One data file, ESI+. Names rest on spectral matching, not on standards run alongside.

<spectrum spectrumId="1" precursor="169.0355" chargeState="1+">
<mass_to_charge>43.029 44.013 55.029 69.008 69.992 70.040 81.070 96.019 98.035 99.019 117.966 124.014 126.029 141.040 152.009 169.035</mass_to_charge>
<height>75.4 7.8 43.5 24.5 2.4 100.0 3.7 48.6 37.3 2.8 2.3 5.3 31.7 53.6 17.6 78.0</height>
<ion>"" "CH2NO+" "C2H3N2+" "C2HN2O+" "C2NO2+ (loss of C3H5N3O)" "" "" "C3H2N3O+ (loss of C2H3NO2)" "C3H4N3O+ (loss of C2HNO2)" "" "" "C4H2N3O2+ (loss of CH3NO)" "C4H4N3O2+ (loss of HNCO)" "C4H5N4O2+ (loss of CO)" "" "C5H5N4O3+ precursor"</ion>
</spectrum>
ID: Level 2: Uric acid | C5H4N4O3 | [M+H]+ | Oc1nc(O)c2nc(O)[nH]c2n1. Belongs to Organoheterocyclic compounds / Imidazopyrimidines. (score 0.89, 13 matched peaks). RT 87 s. Collision energy 35.

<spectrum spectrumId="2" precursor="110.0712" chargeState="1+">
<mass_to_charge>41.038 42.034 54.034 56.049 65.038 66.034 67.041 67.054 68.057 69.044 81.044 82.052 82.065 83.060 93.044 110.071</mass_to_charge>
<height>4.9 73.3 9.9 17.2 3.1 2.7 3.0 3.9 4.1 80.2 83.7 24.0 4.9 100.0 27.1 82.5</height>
<ion>"C3H5+ (loss of C2H3N3)" "C2H4N+ (loss of C3H4N2)" "C3H4N+ (loss of C2H4N2)" "C3H6N+ (loss of C2H2N2)" "" "" "" "" "" "C3H5N2+ (loss of C2H3N)" "C4H5N2+ (loss of CH3N)" "" "" "C4H7N2+ (loss of HCN)" "C5H5N2+ (loss of NH3)" "C5H8N3+ precursor"</ion>
</spectrum>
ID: Composition C5H8N3+; not identified further. May be an in-source fragment. RT 88 s. Collision energy 35.

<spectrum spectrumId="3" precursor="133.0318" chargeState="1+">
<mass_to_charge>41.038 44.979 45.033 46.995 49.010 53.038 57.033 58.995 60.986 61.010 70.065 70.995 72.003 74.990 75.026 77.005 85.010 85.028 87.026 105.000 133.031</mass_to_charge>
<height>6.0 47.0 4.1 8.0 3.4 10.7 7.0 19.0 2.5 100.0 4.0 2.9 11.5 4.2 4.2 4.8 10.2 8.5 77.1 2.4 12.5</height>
<ion>"C3H5+ (loss of C2H4O2S)" "CHS+ (loss of C4H8O2)" "C2H5O+ (loss of C3H4OS)" "CH3S+ (loss of C4H6O2)" "" "C4H5+ (loss of CH4O2S)" "C3H5O+ (loss of C2H4OS)" "C2H3S+ (loss of C3H6O2)" "" "C2H5S+ (loss of C3H4O2)" "" "" "" "C2H3OS+ (loss of C3H6O)" "C3H7S+ (loss of C2H2O2)" "C2H5OS+ (loss of C3H4O)" "C4H5S+ (loss of CH4O2)" "C4H5O2+ (loss of CH4S)" "C4H7S+ (loss of CH2O2)" "" "C5H9O2S+ precursor"</ion>
</spectrum>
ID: Composition C5H9O2S+; not identified further. RT 91 s. Collision energy 35.

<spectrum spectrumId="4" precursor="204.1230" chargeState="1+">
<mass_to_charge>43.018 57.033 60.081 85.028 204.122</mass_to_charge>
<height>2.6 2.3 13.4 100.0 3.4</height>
<ion>"" "" "C3H10N+" "C4H5O2+" "C9H18NO4+ precursor"</ion>
</spectrum>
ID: Composition C9H18NO4+; not identified further. Likely class: Carboxylic acids and derivatives. RT 91 s. Collision energy 35.

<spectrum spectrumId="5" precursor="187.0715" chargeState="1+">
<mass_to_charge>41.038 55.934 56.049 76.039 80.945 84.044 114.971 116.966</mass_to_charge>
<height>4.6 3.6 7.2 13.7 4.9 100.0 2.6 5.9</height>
<ion>"C3H5+" "" "C3H6N+" "C2H6NO2+" "" "C4H6NO+" "" ""</ion>
</spectrum>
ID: Composition C7H11N2O4+; not identified further. Likely class: Carboxylic acids and derivatives. RT 95 s. Collision energy 35.
Structure candidates, most likely first: NC(CCC(=O)O)C(=O)NCC(=O)O as [M+H-H2O]+ (28%); Pyroglutamylglycine, O=C(O)CNC(=O)C1CCC(O)=N1 as [M+H]+ (19%); other (53%)

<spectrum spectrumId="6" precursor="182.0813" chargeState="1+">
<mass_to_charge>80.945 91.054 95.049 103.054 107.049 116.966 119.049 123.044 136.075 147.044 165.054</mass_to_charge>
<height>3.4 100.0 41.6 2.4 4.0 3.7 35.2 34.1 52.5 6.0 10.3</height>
<ion>"" "C7H7+ benzyl/tropylium" "C6H7O+ from *c1ccc(O)cc1" "C8H7+ (loss of CH5NO3)" "C7H7O+ hydroxybenzyl" "" "C8H7O+ (loss of CH5NO2)" "C7H7O2+ (loss of C2H5NO)" "C8H10NO+ tyrosine immonium" "C9H7O2+ (loss of H2O + NH3)" "C9H9O3+ (loss of NH3)"</ion>
</spectrum>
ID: Neutral formula C9H11NO3 ([M+H]+); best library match Tyrosine, SMILES NC(Cc1ccc(O)cc1)C(=O)O. Class: Organic acids and derivatives / Carboxylic acids and derivatives. RT 98 s. Collision energy 35.

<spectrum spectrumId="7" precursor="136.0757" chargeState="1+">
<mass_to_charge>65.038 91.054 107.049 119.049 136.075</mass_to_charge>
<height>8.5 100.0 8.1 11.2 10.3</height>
<ion>"C5H5+ (loss of C3H5NO)" "C7H7+ (loss of CH3NO)" "C7H7O+ (loss of CH3N)" "C8H7O+ (loss of NH3)" "C8H10NO+ precursor"</ion>
</spectrum>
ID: Composition C8H10NO+; not identified further. Likely class: Phenols. May be an in-source fragment. RT 99 s. Collision energy 35.

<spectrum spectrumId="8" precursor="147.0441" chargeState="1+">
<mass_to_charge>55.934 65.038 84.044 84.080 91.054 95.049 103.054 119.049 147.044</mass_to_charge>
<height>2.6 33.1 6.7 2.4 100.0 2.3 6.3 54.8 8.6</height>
<ion>"" "C5H5+ (loss of C4H2O2)" "" "" "C7H7+ (loss of C2O2)" "" "C8H7+ (loss of CO2)" "C8H7O+ (loss of CO)" "C9H7O2+ precursor"</ion>
</spectrum>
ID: Composition C9H7O2+; not identified further. May be an in-source fragment. RT 100 s. Collision energy 35.

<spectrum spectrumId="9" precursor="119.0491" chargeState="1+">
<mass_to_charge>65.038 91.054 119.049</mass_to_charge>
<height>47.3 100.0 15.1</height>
<ion>"C5H5+ (loss of C3H2O)" "C7H7+ (loss of CO)" "C8H7O+ precursor"</ion>
</spectrum>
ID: Composition C8H7O+; not identified further. RT 100 s. Collision energy 35.

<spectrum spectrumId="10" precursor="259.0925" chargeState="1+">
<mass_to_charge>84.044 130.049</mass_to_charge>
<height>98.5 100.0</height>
<ion>"C4H6NO+" "C5H8NO3+"</ion>
</spectrum>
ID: Composition C10H15N2O6+; not identified further. Likely class: Carboxylic acids and derivatives. RT 101 s. Collision energy 35.

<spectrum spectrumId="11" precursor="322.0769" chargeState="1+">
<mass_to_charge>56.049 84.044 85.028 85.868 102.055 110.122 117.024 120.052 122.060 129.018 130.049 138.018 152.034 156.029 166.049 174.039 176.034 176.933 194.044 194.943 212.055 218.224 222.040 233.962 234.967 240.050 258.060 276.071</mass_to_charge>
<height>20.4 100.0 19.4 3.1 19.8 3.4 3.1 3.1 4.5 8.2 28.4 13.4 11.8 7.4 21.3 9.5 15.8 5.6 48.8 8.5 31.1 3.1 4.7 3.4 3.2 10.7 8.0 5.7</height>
<ion>"C3H6N+" "C4H6NO+" "C4H5O2+" "" "C4H8NO2+" "" "" "" "C7H8NO+" "C5H5O4+" "C5H8NO3+" "C6H4NO3+" "C7H6NO3+" "C6H6NO4+" "C8H8NO3+" "C6H8NO5+" "C9H6NO3+" "" "C9H8NO4+" "" "C9H10NO5+" "" "C10H8NO5+" "" "" "C10H10NO6+ (loss of CH6O4)" "C10H12NO7+ (loss of CH2O2 + H2O)" "C10H14NO8+ (loss of CH2O2)"</ion>
</spectrum>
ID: C11H16NO10+; most likely C11H15NO10 as [M+H]+. No structure assigned. Likely class: Carboxylic acids and derivatives. RT 106 s. Collision energy 35.
Structure candidates for C11H15NO10 [M+H]+, most likely first: O=C(O)CCC(NC(=O)CC(O)(CC(=O)O)C(=O)O)C(=O)O (30%); O=C(O)CCC(NC(=O)C(O)(CC(=O)O)CC(=O)O)C(=O)O (23%); NC(CCC(=O)O)C(=O)OC(CC(=O)O)(CC(=O)O)C(=O)O (5%); other (42%)

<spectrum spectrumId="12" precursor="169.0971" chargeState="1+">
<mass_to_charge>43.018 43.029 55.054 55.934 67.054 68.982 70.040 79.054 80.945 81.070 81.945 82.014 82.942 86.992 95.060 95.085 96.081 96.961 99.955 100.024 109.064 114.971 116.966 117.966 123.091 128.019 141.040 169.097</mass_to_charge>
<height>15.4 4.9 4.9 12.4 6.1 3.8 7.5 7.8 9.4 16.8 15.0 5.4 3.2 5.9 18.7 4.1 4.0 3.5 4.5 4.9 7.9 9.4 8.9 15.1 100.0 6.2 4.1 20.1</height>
<ion>"C2H3O+" "" "C4H7+" "" "C5H7+" "" "" "C6H7+ (loss of C2H6N2O2)" "" "C6H9+ (loss of C2H4N2O2)" "" "" "" "" "C5H7N2+ (loss of C3H6O2)" "C7H11+ (loss of CH2N2O2)" "C6H10N+ (loss of C2H3NO2)" "" "" "" "C7H9O+ (loss of CH4N2O)" "" "" "" "C7H11N2+ (loss of CH2O2)" "" "" "C8H13N2O2+ precursor"</ion>
</spectrum>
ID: C8H13N2O2+; most likely C8H12N2O2 as [M+H]+. No structure assigned. RT 114 s. Collision energy 35.

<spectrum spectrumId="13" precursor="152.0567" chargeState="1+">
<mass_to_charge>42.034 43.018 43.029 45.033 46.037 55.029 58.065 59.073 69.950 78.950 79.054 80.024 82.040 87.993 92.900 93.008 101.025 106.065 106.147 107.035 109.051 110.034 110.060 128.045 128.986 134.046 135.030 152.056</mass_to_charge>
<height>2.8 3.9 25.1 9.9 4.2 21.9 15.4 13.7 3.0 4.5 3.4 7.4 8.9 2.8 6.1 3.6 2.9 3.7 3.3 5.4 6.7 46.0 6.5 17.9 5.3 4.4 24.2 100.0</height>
<ion>"C2H4N+" "C2H3O+" "" "" "" "C2H3N2+ (loss of C3H3N3O)" "" "" "" "" "" "C3H2N3+ (loss of C2H4N2O)" "C3H4N3+ (loss of C2H2N2O)" "" "" "C4HN2O+ (loss of CH5N3)" "" "" "" "C4H3N4+ (loss of CH3NO)" "C4H5N4+ (loss of HNCO)" "C4H4N3O+ (loss of CH2N2)" "" "" "" "C5H4N5+ (loss of H2O)" "C5H3N4O+ (loss of NH3)" "C5H6N5O+ precursor"</ion>
</spectrum>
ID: Composition C5H6N5O+; not identified further. Likely class: Imidazopyrimidines. May be an in-source fragment. RT 123 s. Collision energy 35.

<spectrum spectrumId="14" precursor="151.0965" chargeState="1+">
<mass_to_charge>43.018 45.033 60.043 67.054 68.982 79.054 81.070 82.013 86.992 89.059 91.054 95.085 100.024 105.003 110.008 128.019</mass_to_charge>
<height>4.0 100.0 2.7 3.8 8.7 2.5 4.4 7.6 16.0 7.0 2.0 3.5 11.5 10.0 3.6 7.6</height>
<ion>"C2H3O+" "C2H5O+" "" "" "" "" "" "" "" "C4H9O2+ (loss of C2H6O2)" "" "" "" "" "" ""</ion>
</spectrum>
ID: C6H15O4+; most likely C6H14O4 as [M+H]+. No structure assigned. Likely class: Organooxygen compounds. RT 185 s. Collision energy 35.
Structure candidates for C6H14O4 [M+H]+, most likely first: Triethylene glycol, OCCOCCOCCO (62%); other (38%)

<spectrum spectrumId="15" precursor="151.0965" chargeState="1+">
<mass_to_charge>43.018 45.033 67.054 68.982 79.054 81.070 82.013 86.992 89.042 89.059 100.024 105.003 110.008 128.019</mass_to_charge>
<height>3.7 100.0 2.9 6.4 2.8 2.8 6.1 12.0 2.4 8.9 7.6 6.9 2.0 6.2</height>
<ion>"" "C2H5O+" "" "" "" "" "" "" "" "C4H9O2+ (loss of C2H6O2)" "" "" "" ""</ion>
</spectrum>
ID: C6H15O4+; most likely C6H14O4 as [M+H]+. No structure assigned. Likely class: Organooxygen compounds. RT 207 s. Collision energy 35.
Structure candidates for C6H14O4 [M+H]+, most likely first: Triethylene glycol, OCCOCCOCCO (62%); other (38%)

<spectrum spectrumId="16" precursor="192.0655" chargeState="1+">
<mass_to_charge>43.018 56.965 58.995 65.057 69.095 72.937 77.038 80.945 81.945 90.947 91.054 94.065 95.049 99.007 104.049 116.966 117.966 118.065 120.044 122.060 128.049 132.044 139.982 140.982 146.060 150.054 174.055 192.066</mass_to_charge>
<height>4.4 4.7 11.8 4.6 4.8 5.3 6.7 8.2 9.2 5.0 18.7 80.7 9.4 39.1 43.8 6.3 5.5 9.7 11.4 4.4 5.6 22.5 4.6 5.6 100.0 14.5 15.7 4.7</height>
<ion>"C2H3O+" "" "" "" "" "" "C6H5+" "" "" "" "C7H7+" "C6H8N+ (loss of C4H2O3)" "C6H7O+ (loss of C4H3NO2)" "C4H3O3+ (loss of C6H7N)" "C7H6N+ (loss of C3H4O3)" "" "" "C8H8N+ (loss of C2H2O3)" "C7H6NO+ (loss of C3H4O2)" "C7H8NO+ (loss of C3H2O2)" "C9H6N+ (loss of CH2O2 + H2O)" "C8H6NO+ (loss of C2H4O2)" "" "" "C9H8NO+ (loss of CH2O2)" "C8H8NO2+ (loss of C2H2O)" "C10H8NO2+ (loss of H2O)" "C10H10NO3+ precursor"</ion>
</spectrum>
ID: Composition C10H10NO3+; not identified further. RT 219 s. Collision energy 35.

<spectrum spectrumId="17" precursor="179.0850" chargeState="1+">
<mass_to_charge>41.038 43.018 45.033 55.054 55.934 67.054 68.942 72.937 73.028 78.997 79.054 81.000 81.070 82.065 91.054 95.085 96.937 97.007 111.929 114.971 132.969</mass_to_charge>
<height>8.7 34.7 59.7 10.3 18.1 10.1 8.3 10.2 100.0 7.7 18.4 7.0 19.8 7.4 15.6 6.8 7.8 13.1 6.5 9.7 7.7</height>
<ion>"C3H5+" "C2H3O+" "C2H5O+" "C4H7+" "" "C5H7+" "" "" "C3H5O2+" "" "C6H7+" "CH5O2S+ (loss of C5H10N2)" "C6H9+ (loss of H6N2O2S)" "C5H8N+ (loss of CH7NO2S)" "" "" "" "" "" "" ""</ion>
</spectrum>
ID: Composition C6H15N2O2S+; not identified further. Another ion of the same compound would help confirm this. RT 235 s. Collision energy 35.

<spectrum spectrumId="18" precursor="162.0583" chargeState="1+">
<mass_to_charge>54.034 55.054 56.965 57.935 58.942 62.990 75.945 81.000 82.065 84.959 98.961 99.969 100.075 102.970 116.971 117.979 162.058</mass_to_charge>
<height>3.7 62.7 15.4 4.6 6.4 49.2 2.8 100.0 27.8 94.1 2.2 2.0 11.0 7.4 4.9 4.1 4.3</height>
<ion>"" "C4H7+" "" "" "" "CH3OS+ (loss of C5H9NO)" "" "CH5O2S+ (loss of C5H7N)" "C5H8N+ (loss of CH4O2S)" "" "" "" "C5H10NO+ (loss of CH2OS)" "" "" "" "C6H12NO2S+ precursor"</ion>
</spectrum>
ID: C6H12NO2S+; most likely C6H11NO2S as [M+H]+. No structure assigned. Likely class: Sulfonyls. RT 235 s. Collision energy 35.
Structure candidates for C6H11NO2S [M+H]+, most likely first: 5-methylsulfonylpentanenitrile, CS(=O)(=O)CCCCC#N (24%); other (76%)

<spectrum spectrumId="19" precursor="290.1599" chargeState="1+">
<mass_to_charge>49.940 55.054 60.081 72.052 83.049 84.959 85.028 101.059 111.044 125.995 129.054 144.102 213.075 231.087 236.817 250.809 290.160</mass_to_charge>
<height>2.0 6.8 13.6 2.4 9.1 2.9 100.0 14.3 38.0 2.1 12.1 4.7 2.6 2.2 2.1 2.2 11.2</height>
<ion>"" "C4H7+" "C3H10N+" "" "C5H7O+" "" "C4H5O2+" "C5H9O2+" "C6H7O2+" "" "C6H9O3+" "C7H14NO2+" "" "" "" "" "C13H24NO6+ precursor"</ion>
</spectrum>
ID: C13H24NO6+; most likely C13H23NO6 as [M+H]+. No structure assigned. RT 318 s. Collision energy 35.

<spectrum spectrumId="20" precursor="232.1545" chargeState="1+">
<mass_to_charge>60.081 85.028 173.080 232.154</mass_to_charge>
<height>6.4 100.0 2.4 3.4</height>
<ion>"C3H10N+" "C4H5O2+" "" "C11H22NO4+ precursor"</ion>
</spectrum>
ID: Composition C11H22NO4+; not identified further. Likely class: Fatty Acyls. RT 326 s. Collision energy 35.

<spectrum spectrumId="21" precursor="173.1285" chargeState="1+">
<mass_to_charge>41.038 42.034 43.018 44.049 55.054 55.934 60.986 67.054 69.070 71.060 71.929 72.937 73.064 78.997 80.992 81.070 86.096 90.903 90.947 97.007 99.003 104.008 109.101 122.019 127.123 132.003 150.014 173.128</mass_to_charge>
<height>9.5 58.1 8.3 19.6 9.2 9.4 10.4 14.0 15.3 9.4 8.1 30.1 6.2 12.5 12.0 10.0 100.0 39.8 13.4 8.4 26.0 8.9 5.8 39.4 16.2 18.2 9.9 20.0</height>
<ion>"C3H5+" "C2H4N+" "C2H3O+" "C2H6N+" "C4H7+" "" "" "C5H7+" "C5H9+" "C3H7N2+" "" "" "C4H9O+" "" "" "C6H9+ (loss of C2H8N2O2)" "C5H12N+ (loss of C3H5NO2)" "" "" "" "" "" "" "" "C7H15N2+ (loss of CH2O2)" "" "" "C8H17N2O2+ precursor"</ion>
</spectrum>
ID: C8H17N2O2+; most likely C8H16N2O2 as [M+H]+. No structure assigned. Likely class: Carboxylic acids and derivatives. RT 338 s. Collision energy 35.

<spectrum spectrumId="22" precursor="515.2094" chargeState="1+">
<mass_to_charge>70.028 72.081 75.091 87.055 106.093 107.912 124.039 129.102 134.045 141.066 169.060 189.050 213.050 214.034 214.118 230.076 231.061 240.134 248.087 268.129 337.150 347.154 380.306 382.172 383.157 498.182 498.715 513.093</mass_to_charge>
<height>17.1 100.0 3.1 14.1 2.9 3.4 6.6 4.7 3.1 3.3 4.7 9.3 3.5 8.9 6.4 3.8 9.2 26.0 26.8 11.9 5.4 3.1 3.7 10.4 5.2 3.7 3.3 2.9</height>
<ion>"C3H4NO+" "C4H10N+" "" "C3H7N2O+" "" "" "C6H6NO2+" "C6H13N2O+" "" "" "C7H9N2O3+" "C6H9N2O5+" "" "C8H8NO6+" "C9H16N3O3+" "" "" "C11H18N3O3+" "C8H14N3O6+" "C12H18N3O4+" "C15H21N4O5+" "" "" "C16H24N5O6+" "" "" "" ""</ion>
</spectrum>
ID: C20H31N6O10+; most likely C20H30N6O10 as [M+H]+. No structure assigned. Likely class: Polypeptides. RT 340 s. Collision energy 35.
Structure candidates for C20H30N6O10 [M+H]+, most likely first: CC(C)C(NC(=O)CNC(=O)C1CCC(=O)N1)C(=O)NC(CC(N)=O)C(=O)NC(CC(=O)O)C(=O)O (in silico) (17%); other (83%)

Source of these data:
Source: Homo sapiens
Acquired on: Thermo Orbitrap Fusion Lumos Tribrid
Material: bone marrow serum
Time: day 28 after CAR T infusion
Treatment: CD19 CAR T cell therapy
Method: reversed-phase positive
Clinical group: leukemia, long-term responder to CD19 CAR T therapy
Run details: outcome: Long-term responders
Project: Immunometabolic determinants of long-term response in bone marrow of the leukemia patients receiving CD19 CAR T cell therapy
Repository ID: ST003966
